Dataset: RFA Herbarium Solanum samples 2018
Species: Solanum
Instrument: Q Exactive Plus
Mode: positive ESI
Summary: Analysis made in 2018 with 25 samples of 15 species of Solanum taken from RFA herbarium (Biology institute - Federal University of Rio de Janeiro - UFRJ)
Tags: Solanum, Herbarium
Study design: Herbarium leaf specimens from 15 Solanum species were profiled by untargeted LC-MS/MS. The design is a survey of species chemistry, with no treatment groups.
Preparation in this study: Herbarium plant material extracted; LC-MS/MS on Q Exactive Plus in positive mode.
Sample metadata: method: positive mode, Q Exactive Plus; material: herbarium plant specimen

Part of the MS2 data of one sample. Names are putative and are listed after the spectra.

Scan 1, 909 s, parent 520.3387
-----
[520.3387 100] precursor
[184.0730 88] C5H15NO4P+
[104.1071 78] C5H14NO+
[86.0967 10] C5H12N+
[502.3280 9] C26H49NO6P+ (loss of H2O)
[503.3060 3]
[89.0600 3]
[60.0812 3]
-----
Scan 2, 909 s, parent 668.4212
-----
[501.3410 100] C27H49O8+
[265.1275 79] C11H21O7+
[57.0705 53] C4H9+
[85.0651 26] C5H9O+
[109.0286 23] C6H5O2+
[247.1166 23] C11H19O6+
[237.2210 19] C16H29O+
[289.1277 13] C13H21O7+
[399.2726 12] C22H39O6+
[127.0389 11] C6H7O3+
[145.0491 5] C6H9O4+
[339.2886 5] C21H39O3+
[163.0596 5] C6H11O5+
[81.0336 5] C5H5O+
-----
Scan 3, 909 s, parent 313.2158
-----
[313.2156 100] precursor
[145.1009 16] C11H13+
[296.0680 8]
[253.1951 6] C19H25+ (loss of C2H4O2)
[285.1749 3]
[95.0857 3] C7H11+
[121.1011 2] C9H13+
[83.0858 2] C6H11+
[171.1168 2] C13H15+
[57.0703 2] C4H9+
[71.0859 2] C5H11+
[147.1166 2] C11H15+
[159.1168 2] C12H15+
[109.1011 2] C8H13+
-----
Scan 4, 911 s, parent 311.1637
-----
[311.1633 100] precursor
[283.1685 91] C19H23O2+ (loss of CO)
[265.1581 51] C19H21O+ (loss of CH2O2)
[267.1735 17] C19H23O+ (loss of CO2)
[223.1112 10] C16H15O+ (loss of C4H8O2)
[225.1274 4] C16H17O+ (loss of C4H6O2)
[83.0859 2]
[222.1034 2]
-----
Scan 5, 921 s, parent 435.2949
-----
[163.1325 100] C8H19O3+ (*OCCOCCOCCCC)
[89.0600 85] C4H9O2+
[145.1220 82] C8H17O2+ (*CCOCCOCCCC)
[155.0700 80] C8H11O3+
[317.1951 64] C16H29O6+ (*CCOC(=O)CCCCC(=O)OCCOCCOCCCC)
[217.1066 37] C10H17O5+
[255.1587 30]
[107.0704 19] C4H11O3+
[157.0857 19] C8H13O3+
[273.1690 17] C14H25O5+ (*C(=O)CCCCC(=O)OCCOCCOCCCC)
[101.0963 15] C6H13O+ (*CCOCCCC)
[57.0705 12] C4H9+ (*CCCC)
[111.0441 12] C6H7O2+
[173.0805 11] C8H13O4+
-----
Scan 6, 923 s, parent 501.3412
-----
[57.0705 100] C4H9+
[399.2733 89] C22H39O6+
[289.1274 71] C13H21O7+
[109.0285 40] C6H5O2+
[501.3420 37] precursor
[99.0442 31] C5H7O2+
[85.0652 29] C5H9O+
[127.0388 26] C6H7O3+
[81.0339 15] C5H5O+
[145.0497 15] C6H9O4+
[247.1169 13] C11H19O6+
[67.9972 11]
[237.2209 11] C16H29O+
[483.3300 7] C27H47O7+ (loss of H2O)
-----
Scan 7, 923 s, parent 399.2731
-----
[399.2734 100] precursor
[99.0443 66] C5H7O2+
[109.0285 28] C6H5O2+
[81.0339 20] C5H5O+
[127.0390 18] C6H7O3+
[145.0493 18] C6H9O4+
[237.2207 12] C16H29O+
[83.0860 12] C6H11+
[73.0289 11] C3H5O2+
[255.2315 11] C16H31O2+
[69.0705 9] C5H9+
[97.1014 8] C7H13+
[67.9933 5]
[121.1010 5] C9H13+
-----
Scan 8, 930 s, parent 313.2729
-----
[313.2728 100] precursor
[57.0704 13] C4H9+
[71.0859 12] C5H11+
[85.1015 9] C6H13+
[296.0680 8]
[95.0857 8] C7H11+
[57.0340 5] C3H5O+
[109.1013 5] C8H13+
[83.0859 4] C6H11+
[81.0703 4] C6H9+
[97.1015 3] C7H13+
[69.0702 3] C5H9+
[257.2460 3]
[239.2372 2] C16H31O+ (loss of C3H6O2)
-----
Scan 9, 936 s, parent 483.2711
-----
[311.2573 100] C19H35O3+
[447.2497 22] C22H40O7P+ (loss of 2 H2O)
[155.0100 15] C3H8O5P+
[83.0858 6] C6H11+
[69.0703 4]
[237.2211 4]
[97.1014 4]
[98.9843 3]
[57.0702 2]
[229.0469 2]
-----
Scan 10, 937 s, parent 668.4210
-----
[265.1276 100] C11H21O7+
[57.0705 41] C4H9+
[109.0285 26] C6H5O2+
[247.1172 24] C11H19O6+
[501.3409 20] C27H49O8+
[85.0651 17] C5H9O+
[417.2834 15] C22H41O7+
[237.2211 13] C16H29O+
[217.1068 13] C10H17O5+
[115.0390 7] C5H7O3+
[399.2733 6] C22H39O6+
[127.0390 6] C6H7O3+
[81.0338 6] C5H5O+
[145.0494 5] C6H9O4+
-----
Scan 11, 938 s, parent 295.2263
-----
[179.1427 100] C12H19O+
[277.2155 75] C18H29O2+ (loss of H2O)
[99.0806 29] C6H11O+
[135.1167 28] C10H15+
[121.1011 22] C9H13+
[71.0860 17] C5H11+
[93.0701 15] C7H9+
[81.0704 15] C6H9+
[95.0858 12] C7H11+
[107.0857 11] C8H11+
[278.1108 11]
[295.2294 9] precursor
[149.1319 8] C11H17+
[67.0547 7] C5H7+
-----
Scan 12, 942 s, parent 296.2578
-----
[296.2579 100] precursor
[233.2260 60] C17H29+ (loss of CH5NO2)
[279.2314 53] C18H31O2+ (loss of NH3)
[278.2190 42]
[261.2205 34] C18H29O+ (loss of H2O + NH3)
[135.1166 31] C10H15+
[121.1011 30] C9H13+
[95.0858 24] C7H11+
[81.0703 19] C6H9+
[83.0859 18] C6H11+
[149.1321 18] C11H17+
[243.2105 17] C18H27+ (loss of 2 H2O + NH3)
[167.1426 16] C11H19O+
[107.0857 15] C8H11+
-----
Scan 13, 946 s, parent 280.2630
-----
[280.2627 100] precursor
[263.2364 66] C18H31O+ (loss of NH3)
[245.2259 46] C18H29+ (loss of H2O + NH3)
[95.0858 29] C7H11+
[81.0702 25] C6H9+
[109.1013 22] C8H13+
[83.0859 17] C6H11+
[69.0704 16] C5H9+
[97.1014 14] C7H13+
[123.1167 14] C9H15+
[133.1009 11] C10H13+
[67.0548 11] C5H7+
[121.1011 11] C9H13+
[114.0913 11] C6H12NO+
-----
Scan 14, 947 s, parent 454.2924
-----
[313.2729 100] C19H37O3+
[454.2909 30] precursor
[62.0606 28] C2H8NO+
[436.2807 22] C21H43NO6P+ (loss of H2O)
[282.2784 6] C18H36NO+
[393.2385 5] C19H38O6P+ (loss of C2H7NO)
[216.0629 3]
[155.0101 3]
[436.3363 3]
[71.0860 3]
[57.0704 2]
[95.0856 2]
[413.3763 2]
-----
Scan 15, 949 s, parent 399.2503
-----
[299.1611 100] C12H28O6P+
[199.0725 93] C6H16O5P+
[399.2475 72] precursor
[101.0962 53] C6H13O+
[57.0705 51] C4H9+
[83.0859 26] C6H11+
[55.0549 13] C4H7+
[98.9843 11] H4O4P+
[143.0104 10] C2H8O5P+
[296.2931 7]
[172.1147 6]
[59.0497 5] C3H7O+
[358.0371 4]
[243.0975 4]
-----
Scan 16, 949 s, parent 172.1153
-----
[57.0705 100] C4H9+
[116.0529 53] C5H10NS+ (loss of C4H8)
[59.9908 32] CH2NS+
[148.9769 5]
[172.1151 4] precursor
-----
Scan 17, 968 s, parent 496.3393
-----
[496.3389 100] precursor
[184.0730 81] C5H15NO4P+
[104.1071 73] C5H14NO+
[478.3285 8] C24H49NO6P+ (loss of H2O)
[86.0968 6] C5H12N+
[313.2738 2]
-----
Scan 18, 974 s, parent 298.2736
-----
[298.2734 100] precursor
[263.2363 46] C18H31O+ (loss of H2O + NH3)
[97.1014 33] C7H13+
[280.2627 33] C18H34NO+ (loss of H2O)
[245.2263 29] C18H29+ (loss of 2 H2O + NH3)
[281.2471 27] C18H33O2+ (loss of NH3)
[83.0859 26] C6H11+
[95.0858 25] C7H11+
[81.0702 25] C6H9+
[155.1428 23] C10H19O+
[69.0704 20] C5H9+
[109.1013 18] C8H13+
[71.0860 17] C5H11+
[57.0705 17] C4H9+
-----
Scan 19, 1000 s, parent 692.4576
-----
[692.4559 100] precursor
[73.0289 69] C3H5O2+
[57.0705 18] C4H9+
[277.2155 15] C18H29O2+
[89.0599 15] C4H9O2+
[233.1896 12] C16H25O+
[133.0857 10] C6H13O3+
[165.0909 7] C10H13O2+
[121.0647 6] C8H9O+
[87.0445 5] C4H7O2+
[147.0804 5] C10H11O+
[205.1067 4] C9H17O5+
[177.1120 3] C8H17O4+
[117.0548 2]
-----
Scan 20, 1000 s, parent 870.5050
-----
[487.3254 100] C26H47O8+
[251.1120 42] C10H19O7+
[469.3148 33] C26H45O7+
[217.1066 29] C10H17O5+
[109.0285 24] C6H5O2+
[237.2207 21] C16H29O+
[115.0390 21] C5H7O3+
[233.1013 19] C10H17O6+
[97.0287 19] C5H5O2+
[127.0388 18] C6H7O3+
[275.1116 16] C12H19O7+
[571.3824 14] C31H55O9+
[483.3295 10]
[69.0340 7] C4H5O+
-----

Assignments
1 (520.3387): Level 3: LPC 18:2 | C26H50NO7P | [M+H]+. The chain is known only by its carbons and double bonds.
2 (668.4212): C32H62NO13+; most likely C32H58O13 as [M+NH4]+. No structure assigned.
3 (313.2158): The ion is C21H29O2+. Confidence 0.99.
Possible structures (probability): CC(=O)OC1CCC2C3CCc4cc(C)ccc4C3CCC12C as [M+H]+ (0.24) | CC(=O)OC1CCC2C3CCc4c(C)cccc4C3CCC12C as [M+H]+ (0.19) | CC(=O)OC1CCC2(C)C(=CCC3C4=CCC(O)C4(C)CCC32)C1 as [M+H-H2O]+ (0.04) | Methyl 15-hydroxydehydroabietate, COC(=O)C1(C)CCCC2(C)c3ccc(C(C)(C)O)cc3CCC12 as [M+H-H2O]+ (0.04) | CC(=O)OC1CCC2(C)C(=CCC3C4=CC=CC4(C)CCC32)C1 as [M+H]+ (in silico) (0.04) | none of these (0.45)
4 (311.1637): The ion is C20H23O3+.
5 (435.2949): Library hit: Bis[2-(2-butoxyethoxy)ethyl] hexandioate; C22H42O8; [M+H]+; CCCCOCCOCCOC(=O)CCCCC(=O)OCCOCCOCCCC.
6 (501.3412): The ion is C27H49O8+. Class: Fatty Acyls. Confidence 0.92.
7 (399.2731): Tentative composition C22H39O6+. Possibly an in-source product of 6.
8 (313.2729): The ion is C19H37O3+. Class: Glycerolipids. Confidence 1.00.
9 (483.2711): C22H44O9P+; most likely C22H43O9P as [M+H]+. No structure assigned. Class: Glycerophospholipids. Confidence 0.98.
10 (668.4210): C32H62NO13+; most likely C32H58O13 as [M+NH4]+. No structure assigned. Confidence 0.97.
11 (295.2263): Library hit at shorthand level: FA 18:3;O | C18H30O3 | [M+H]+. The places of the oxygens and of any double bond are not determined. Compound class: fatty acid.
12 (296.2578): The ion is C18H34NO2+. Confidence 1.00.
13 (280.2630): The ion is C18H34NO+.
14 (454.2924): Level 3: LPE 16:0 | C21H44NO7P | [M+H]+. Branching and the place of the chain on the backbone are not determined.
15 (399.2503): [M+H]+ of Tri(butoxyethyl)phosphate (C18H39O7P); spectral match. CCCCOCCOP(=O)(OCCOCCCC)OCCOCCCC Regioisomers cannot be ruled out by MS2. Class: Organic phosphoric acids and derivatives.
16 (172.1153): C9H18NS+; most likely C9H17NS as [M+H]+. No structure assigned.
Possible structures for C9H17NS [M+H]+ (probability): 1-isothiocyanato-2,4,4-trimethylpentane, CC(CN=C=S)CC(C)(C)C (0.12) | 1-isothiocyanatooctane, CCCCCCCCN=C=S (0.11) | CC(C)CCCCCN=C=S (in silico) (0.09) | 1-isothiocyanato-2-methylheptane, CCCCCC(C)CN=C=S (0.03) | none of these (0.65)
17 (496.3393): lysophosphatidylcholine; LPC 16:0; C24H50NO7P; [M+H]+. The spectrum gives chain length, not branching or attachment site.
18 (298.2736): The ion is C18H36NO2+. Class: Fatty Acyls.
Possible structures for C18H35NO2 [M+H]+ (probability): CCCCCCCCCC(=O)CCCCCCCC(N)=O (in silico) (0.13) | 10-oxooctadecanamide, CCCCCCCCC(=O)CCCCCCCCC(N)=O (0.03) | none of these (0.84)
19 (692.4576): C35H66NO12+; most likely C35H62O12 as [M+NH4]+. No structure assigned. Class: Benzene and substituted derivatives. Confidence 0.92.
Possible structures for C35H62O12 [M+NH4]+ (probability): CC(C)(C)CC(C)(C)c1ccc(OCCOCCOCCOCCOCCOCCOCCOCCOCCOCCOC=O)cc1 (in silico) (0.15) | none of these (0.85)
20 (870.5050): C41H76NO18+; most likely C41H72O18 as [M+NH4]+. No structure assigned. Confidence 0.95.
